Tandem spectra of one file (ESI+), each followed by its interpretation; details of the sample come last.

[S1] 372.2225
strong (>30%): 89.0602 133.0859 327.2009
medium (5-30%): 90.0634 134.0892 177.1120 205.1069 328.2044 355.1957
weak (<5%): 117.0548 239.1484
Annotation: Ion C15H34NO9+, likely [M+NH4]+ of C15H30O9; structure open. Likely class: Carboxylic acids and derivatives. Observed at 2.2 min.
Possible structures for C15H30O9 [M+NH4]+ (probability): O=COCCOCCOCCOCCOCCOCCOCCO (in silico), p=22%; O=C(O)CCOCCOCCOCCOCCOCCOCCO, p=5%; something else, p=73%
Fragment ions: m/z 355.1957 C15H31O9+ (loss of NH3); m/z 327.2009 C14H31O8+ (loss of CH3NO); m/z 239.1484 C10H23O6+ (loss of C5H11NO3); m/z 117.0548 C5H9O3+; m/z 89.0602 C4H9O2+

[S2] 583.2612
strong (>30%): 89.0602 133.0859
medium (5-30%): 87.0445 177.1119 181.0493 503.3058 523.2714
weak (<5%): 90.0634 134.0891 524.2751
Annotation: Ion C22H47O15S+, likely [M+H]+ of C22H46O15S; structure open. Likely class: Organic sulfuric acids and derivatives. Observed at 2.2 min.
Possible structures for C22H46O15S [M+H]+ (probability): O=S(=O)(O)OCCOCCOCCOCCOCCOCCOCCOCCOCCOCCOCCO, p=51%; something else, p=49%
Fragment ions: m/z 503.3058 C22H47O12+ (loss of SO3); m/z 181.0493 C9H9O4+; m/z 89.0602 C4H9O2+; m/z 87.0445 C4H7O2+

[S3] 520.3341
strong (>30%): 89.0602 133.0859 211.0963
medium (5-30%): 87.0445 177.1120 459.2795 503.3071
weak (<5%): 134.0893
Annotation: Ion formula C22H50NO12+; adduct and structure open. Likely class: Organooxygen compounds. Observed at 2.2 min.
Fragment ions: m/z 503.3071 C22H47O12+ (loss of NH3); m/z 459.2795 C20H43O11+ (loss of C2H7NO); m/z 211.0963 C11H15O4+; m/z 89.0602 C4H9O2+; m/z 87.0445 C4H7O2+

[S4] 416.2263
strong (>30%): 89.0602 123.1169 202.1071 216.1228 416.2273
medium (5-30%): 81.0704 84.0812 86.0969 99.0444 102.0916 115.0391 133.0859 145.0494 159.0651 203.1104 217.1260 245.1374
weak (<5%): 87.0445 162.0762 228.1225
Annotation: Ion C20H34NO8+, likely [M+H]+ of C20H33NO8; structure open. Observed at 2.2 min.
Fragment ions: m/z 416.2273 precursor; m/z 245.1374 C12H21O5+ (loss of C8H13NO3); m/z 228.1225 C11H18NO4+ (loss of C9H16O4); m/z 216.1228 C10H18NO4+; m/z 202.1071 C9H16NO4+; m/z 162.0762 C6H12NO4+; m/z 159.0651 C7H11O4+; m/z 145.0494 C6H9O4+; m/z 123.1169 C9H15+; m/z 115.0391 C5H7O3+; m/z 102.0916 C5H12NO+; m/z 99.0444 C5H7O2+; m/z 89.0602 C4H9O2+; m/z 87.0445 C4H7O2+; m/z 86.0969 C5H12N+; m/z 84.0812 C5H10N+; m/z 81.0704 C6H9+

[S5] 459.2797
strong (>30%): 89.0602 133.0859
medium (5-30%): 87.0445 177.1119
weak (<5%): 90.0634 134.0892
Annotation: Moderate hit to decaethylene glycol, O(CCOCCO)CCOCCOCCOCCOCCOCCOCCOCCO; C20H42O11 as [M+H]+. The formula is firmer than the structure. Compound class: Organooxygen compounds. Observed at 2.3 min.
Fragment ions: m/z 89.0602 C4H9O2+; m/z 87.0445 C4H7O2+

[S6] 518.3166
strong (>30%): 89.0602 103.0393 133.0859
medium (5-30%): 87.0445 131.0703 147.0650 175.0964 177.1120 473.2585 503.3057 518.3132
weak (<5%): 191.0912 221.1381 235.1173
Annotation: Ion C22H48NO12+, likely [M+NH4]+ of C22H44O12; structure open. Likely class: Carboxylic acids and derivatives. Observed at 2.3 min.
Possible structures for C22H44O12 [M+NH4]+ (probability): CCOC(=O)COCCOCCOCCOCCOCCOCCOCCOCCOCCO (in silico), p=20%; COC(=O)CCOCCOCCOCCOCCOCCOCCOCCOCCOCCO, p=3%; something else, p=77%
Fragment ions: m/z 518.3132 precursor; m/z 473.2585 C20H41O12+ (loss of C2H7N); m/z 235.1173 C10H19O6+; m/z 221.1381 C10H21O5+; m/z 191.0912 C8H15O5+; m/z 175.0964 C8H15O4+; m/z 147.0650 C6H11O4+; m/z 131.0703 C6H11O3+; m/z 103.0393 C4H7O3+; m/z 89.0602 C4H9O2+; m/z 87.0445 C4H7O2+

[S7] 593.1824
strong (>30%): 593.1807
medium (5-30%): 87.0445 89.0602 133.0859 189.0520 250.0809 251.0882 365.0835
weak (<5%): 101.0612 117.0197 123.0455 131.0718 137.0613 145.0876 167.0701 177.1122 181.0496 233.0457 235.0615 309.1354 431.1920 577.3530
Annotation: Ion C26H34NaO14+, likely [M+Na]+ of C26H34O14; structure open. Observed at 2.3 min.
Possible structures for C26H34O14 [M+Na]+ (probability): COc1cc(C(=O)OCC2OC(Oc3c(OC)cc(CC(O)CO)cc3OC)C(O)C(O)C2O)cc(OC)c1O (in silico), p=13%; something else, p=87%
Fragment ions: m/z 593.1807 precursor; m/z 431.1920 C20H31O10+ (loss of C6H3NaO4); m/z 365.0835 C15H18NaO9+; m/z 251.0882 C11H16NaO5+; m/z 250.0809 C11H15NaO5+•; m/z 189.0520 C9H10NaO3+; m/z 181.0496 C9H9O4+; m/z 167.0701 C9H11O3+; m/z 89.0602 C4H9O2+; m/z 87.0445 C4H7O2+

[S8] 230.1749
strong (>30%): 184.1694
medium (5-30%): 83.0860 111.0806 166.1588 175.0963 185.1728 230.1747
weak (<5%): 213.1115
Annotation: Ion C12H24NO3+, likely [M+H]+ of C12H23NO3; structure open. Likely class: Carboxylic acids and derivatives. Observed at 2.3 min.
Fragment ions: m/z 230.1747 precursor; m/z 184.1694 C11H22NO+ (loss of CH2O2); m/z 166.1588 C11H20N+ (loss of CH2O2 + H2O); m/z 111.0806 C7H11O+ (loss of C5H13NO2); m/z 83.0860 C6H11+ (loss of C6H13NO3)

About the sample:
Source given for the study: drinking fountain
Acquired on: Q Exactive
Preparation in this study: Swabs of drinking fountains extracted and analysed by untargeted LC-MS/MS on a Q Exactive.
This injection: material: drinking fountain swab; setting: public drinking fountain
Title: Wide MS Course Human Habitat Group 5
Tags: Metabolomics, Meta-metabolimcs
